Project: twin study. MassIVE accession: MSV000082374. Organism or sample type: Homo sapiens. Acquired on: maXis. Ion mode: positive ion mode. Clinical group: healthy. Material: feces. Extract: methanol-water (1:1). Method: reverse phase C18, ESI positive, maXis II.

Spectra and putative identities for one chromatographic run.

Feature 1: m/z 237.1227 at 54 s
{"peaks": [[83.0482, 5, "C5H7O+ (C7H10N2O2 lost)"], [86.0931, 4], [101.0585, 4, "C5H9O2+ (C7H8N2O lost)"], [120.0801, 34, "C8H10N+ (C4H7NO3 lost)"], [129.0985, 4], [137.1037, 6], [166.0853, 100, "C9H12NO2+ (C3H5NO lost)"], [167.0923, 9], [191.1206, 5], [237.1226, 11, "precursor"]]}
Ion C12H17N2O3+, likely [M+H]+ of C12H16N2O3; structure open. Estimated probability 0.94.
Candidates for C12H16N2O3 [M+H]+, with the chance of each: Ala-phe, CC(N)C(=O)NC(Cc1ccccc1)C(=O)O: 0.26; beta-Ala-Phe, NCCC(=O)NC(Cc1ccccc1)C(=O)O: 0.05; 2-[[2-(methylamino)acetyl]amino]-3-phenylpropanoic acid, CNCC(=O)NC(Cc1ccccc1)C(=O)O (in silico): 0.03; other: 0.66

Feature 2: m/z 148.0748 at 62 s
{"peaks": [[92.0471, 7], [93.0704, 3, "C7H9+ (C2HNO lost)"], [103.0524, 4], [105.0299, 17], [120.0795, 19, "C8H10N+ (CO lost)"], [130.0640, 21, "C9H8N+ (H2O lost)"], [131.0625, 6], [133.0514, 19, "C8H7NO+•"], [134.0521, 3], [148.0743, 100, "precursor"]]}
Composition C9H10NO+; not identified further. Class: Indoles and derivatives. Estimated probability 1.00.

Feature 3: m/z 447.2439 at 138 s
{"peaks": [[86.0955, 57, "C5H12N+"], [173.1274, 59, "C8H17N2O2+"], [174.1320, 4], [201.1229, 53, "C9H17N2O3+"], [202.1233, 5], [247.1284, 100, "C10H19N2O5+"], [248.1328, 11], [279.1340, 6], [314.2059, 16, "C15H28N3O4+ (C4H7NO4 lost)"], [447.2443, 8, "precursor"]]}
Ion C19H35N4O8+, likely [M+H]+ of C19H34N4O8; structure open. Estimated probability 0.95.

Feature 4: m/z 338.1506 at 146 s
{"peaks": [[120.0804, 4], [143.1185, 6], [219.0936, 11], [220.0995, 12, "C15H12N2+•"], [221.1053, 22, "C15H13N2+ (C4H7NO3 lost)"], [265.0970, 79, "C16H13N2O2+ (C3H7NO lost)"], [266.1048, 44, "C16H14N2O2+•"], [267.1065, 7], [293.0925, 22], [338.1500, 100, "precursor"]]}
Level 3: C19H19N3O3 | [M+H]+ | Zolpidem carboxylic acid or isomer | c1c(C)ccc2nc(-c3ccc(C(=O)O)cc3)c(CC(=O)N(C)C)n12

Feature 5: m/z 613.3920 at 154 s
{"peaks": [[86.0952, 47, "C5H12N+"], [199.1801, 95, "C11H23N2O+"], [217.1168, 100, "C9H17N2O4+"], [227.1761, 74], [268.1874, 17, "C13H24N4O2+•"], [298.2113, 84, "C15H28N3O3+"], [316.1876, 13], [369.2845, 33, "C19H37N4O3+"], [397.2814, 70, "C22H39NO5+•"], [398.2826, 15]]}
Ion C29H53N6O8+, likely [M+H]+ of C29H52N6O8; structure open. Estimated probability 0.94.

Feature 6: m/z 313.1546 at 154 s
{"peaks": [[86.0947, 31], [87.0546, 13, "C3H7N2O+"], [91.0547, 6, "C7H7+"], [103.0584, 5], [120.0800, 100, "C8H10N+ (C10H11NO3 lost)"], [154.0906, 5], [160.0426, 5], [166.0837, 5], [295.1235, 5], [311.1880, 5]]}
Ion C18H21N2O3+, likely [M+H]+ of C18H20N2O3; structure open. Class: Carboxylic acids and derivatives. Estimated probability 1.00.
Candidates for C18H20N2O3 [M+H]+, with the chance of each: Phe-Phe, NC(Cc1ccccc1)C(=O)NC(Cc1ccccc1)C(=O)O: 0.36; other: 0.64

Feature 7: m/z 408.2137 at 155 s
{"peaks": [[86.0955, 36, "C5H12N+"], [120.0799, 100, "C8H10N+"], [121.0833, 16], [132.1012, 27, "C6H14NO2+"], [166.0865, 14], [215.1403, 27, "C13H17N3+•"], [231.1127, 33, "C13H15N2O2+ (C7H15NO4 lost)"], [249.1242, 61], [277.1154, 17, "C14H17N2O4+ (C6H13NO2 lost)"], [279.1741, 13]]}
Ion C20H30N3O6+, likely [M+H]+ of C20H29N3O6; structure open. Class: Polypeptides. Estimated probability 0.95.
Candidates for C20H29N3O6 [M+H]+, with the chance of each: Glu-Phe-Leu, CC(C)CC(NC(=O)C(Cc1ccccc1)NC(=O)C(N)CCC(=O)O)C(=O)O: 0.46; Glu-Phe-Ile, CCC(C)C(NC(=O)C(Cc1ccccc1)NC(=O)C(N)CCC(=O)O)C(=O)O: 0.13; other: 0.41

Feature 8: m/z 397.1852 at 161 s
{"peaks": [[167.1066, 19, "C10H15O2+"], [215.1781, 21, "C16H23+ (C4H6O8 lost)"], [259.1699, 22], [261.1842, 24, "C17H25O2+ (C3H4O6 lost)"], [287.1640, 87, "C18H23O3+ (C2H6O5 lost)"], [305.1747, 28, "C18H25O4+ (C2H4O4 lost)"], [333.1708, 66], [334.1737, 23], [361.1643, 100, "C20H25O6+ (2 H2O lost)"], [362.1688, 20]]}
Ion C20H29O8+, likely [M+H]+ of C20H28O8; structure open. Estimated probability 0.92.

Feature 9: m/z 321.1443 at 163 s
{"peaks": [[164.0699, 19, "C9H10NO2+ (C7H11NO3 lost)"], [188.1077, 15], [202.1171, 15], [216.0986, 15], [230.1185, 19], [257.1273, 100, "C15H17N2O2+ (CH2O2 + H2O lost)"], [258.1126, 37, "C15H16NO3+ (CH5NO2 lost)"], [303.1350, 91], [304.1169, 82, "C16H18NO5+ (NH3 lost)"], [305.1211, 31]]}
Composition C16H21N2O5+; not identified further. Estimated probability 1.00.

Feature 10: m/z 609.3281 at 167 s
{"peaks": [[211.1215, 45, "C14H15N2+"], [285.1599, 34, "C17H21N2O2+"], [343.1648, 45, "C19H23N2O4+"], [344.1720, 71], [359.1600, 48, "C19H23N2O5+"], [466.2333, 57], [467.2383, 30, "C28H35O6+ (C5H10N4O lost)"], [468.2488, 100], [591.3179, 58, "C33H43N4O6+ (H2O lost)"], [593.3315, 76]]}
Ion C33H45N4O7+, likely [M+H]+ of C33H44N4O7; structure open. Estimated probability 0.92.

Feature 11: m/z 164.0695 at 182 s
{"peaks": [[94.0664, 2], [95.0479, 1, "C6H7O+ (C3H3NO lost)"], [120.0422, 4], [122.0591, 9, "C7H8NO+ (C2H2O lost)"], [136.0742, 17, "C8H10NO+ (CO lost)"], [137.0775, 2], [146.0596, 27, "C9H8NO+ (H2O lost)"], [147.0428, 2, "C9H7O2+ (NH3 lost)"], [147.0631, 2], [164.0703, 100, "precursor"]]}
Best ion formula, uncertain: C9H10NO2+. Estimated probability 0.80.

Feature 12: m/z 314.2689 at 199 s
{"peaks": [[95.0824, 11], [115.0661, 12], [140.1067, 63, "C8H14NO+ (C10H22O2 lost)"], [141.1075, 14], [143.1052, 12, "C8H15O2+ (C10H21NO lost)"], [149.0593, 19], [156.1743, 14, "C10H22N+ (C8H14O3 lost)"], [158.1159, 100, "C8H16NO2+ (C10H20O lost)"], [204.0994, 14], [226.1217, 13]]}
Composition C18H36NO3+; not identified further. Estimated probability 0.99.

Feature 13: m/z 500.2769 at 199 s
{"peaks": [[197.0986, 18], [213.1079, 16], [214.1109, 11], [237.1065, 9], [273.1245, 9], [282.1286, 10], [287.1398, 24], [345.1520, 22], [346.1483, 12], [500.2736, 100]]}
No annotation.

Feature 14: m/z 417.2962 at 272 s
{"peaks": [[106.0486, 42, "C3H8NO3+"], [145.0596, 46, "C5H9N2O3+"], [163.0697, 32, "C5H11N2O4+"], [237.2202, 30, "C16H29O+ (C5H12N2O5 lost)"], [284.2563, 19, "C17H34NO2+ (C4H7NO4 lost)"], [312.2534, 100, "C18H34NO3+ (C3H7NO3 lost)"], [313.2600, 19], [381.2738, 20, "C21H37N2O4+ (2 H2O lost)"], [399.2864, 61], [415.3206, 17]]}
Ion C21H41N2O6+, likely [M+H]+ of C21H40N2O6; structure open. Class: Carboxylic acids and derivatives. Estimated probability 0.98.
Candidates for C21H40N2O6 [M+H]+, with the chance of each: CCCCCCCCCCCCCC(O)CC(=O)NCC(=O)NC(CO)C(=O)O (in silico): 0.20; CC(C)CCCCCCCCCCC(O)CC(=O)NCC(=O)NC(CO)C(=O)O (in silico): 0.04; other: 0.76

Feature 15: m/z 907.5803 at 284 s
{"peaks": [[155.0091, 6, "C3H8O5P+"], [239.2433, 2], [282.2792, 8, "C18H36NO+"], [313.2745, 57], [314.2789, 10], [393.2389, 3], [436.2837, 14, "C28H38NO3+"], [454.2932, 100], [455.2959, 22], [456.3065, 7]]}
Composition C42H89N2O14P2+; not identified further. Estimated probability 1.00.

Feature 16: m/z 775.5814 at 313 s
{"peaks": [[341.2865, 6], [359.2911, 25], [397.2412, 7], [399.2874, 100], [400.2896, 26], [415.2567, 11, "C27H36NaO2+"], [433.2655, 11], [434.2632, 8], [755.5263, 6], [773.5417, 7]]}
Composition C48H80NaO6+; not identified further. Class: Steroids and steroid derivatives. Estimated probability 1.00.

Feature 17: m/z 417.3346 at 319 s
{"peaks": [[81.0693, 17, "C6H9+"], [95.0849, 14, "C7H11+"], [119.0844, 13, "C9H11+"], [121.1008, 16, "C9H13+"], [147.1163, 12, "C11H15+"], [161.1308, 12, "C12H17+"], [243.2062, 19], [381.3186, 12], [399.3245, 100, "C27H43O2+ (H2O lost)"], [400.3283, 14]]}
Ion C27H45O3+, likely [M+H]+ of C27H44O3; structure open. Class: Steroids and steroid derivatives. Estimated probability 0.76.
Candidates for C27H44O3 [M+H]+, with the chance of each: Calcitriol, C=C1C(=CC=C2CCCC3(C)C2CCC3C(C)CCCC(C)(C)O)CC(O)CC1O: 0.25; 3-hydroxy-5-cholestenoic acid, CC(CCCC(C)C1CCC2C3CC=C4CC(O)CCC4(C)C3CCC12C)C(=O)O: 0.11; Secalciferol, C=C1CCC(O)CC1=CC=C1CCCC2(C)C1CCC2C(C)CCC(O)C(C)(C)O: 0.10; other: 0.54

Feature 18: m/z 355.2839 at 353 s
{"peaks": [[81.0687, 11, "C6H9+"], [95.0843, 13, "C7H11+"], [109.0998, 10, "C8H13+"], [161.1286, 18], [245.2269, 46], [263.2371, 100, "C18H31O+ (C3H8O3 lost)"], [264.2407, 19], [337.2741, 46, "C21H37O3+ (H2O lost)"], [338.2723, 11], [355.2855, 14, "precursor"]]}
Ion C21H39O4+, likely [M+H]+ of C21H38O4; structure open. Class: Fatty Acyls. Estimated probability 0.96.

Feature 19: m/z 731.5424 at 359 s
{"peaks": [[130.9993, 2], [197.1197, 2], [319.1965, 3], [337.2040, 8], [355.2169, 2], [374.2573, 29], [374.7590, 14], [375.2643, 5], [377.2667, 100, "C23H37O4+"], [378.2697, 22]]}
Composition C42H76NaO8+; not identified further. Estimated probability 0.99.

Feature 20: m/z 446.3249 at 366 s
{"peaks": [[123.0424, 4], [136.0747, 34, "C8H10NO+"], [149.1293, 4], [165.0523, 19], [165.0892, 21, "C10H13O2+"], [166.0568, 4], [182.0807, 100, "C9H12NO3+"], [183.0858, 7], [184.0880, 3], [446.3222, 6, "precursor"]]}
Composition C27H44NO4+; not identified further. Estimated probability 0.99.
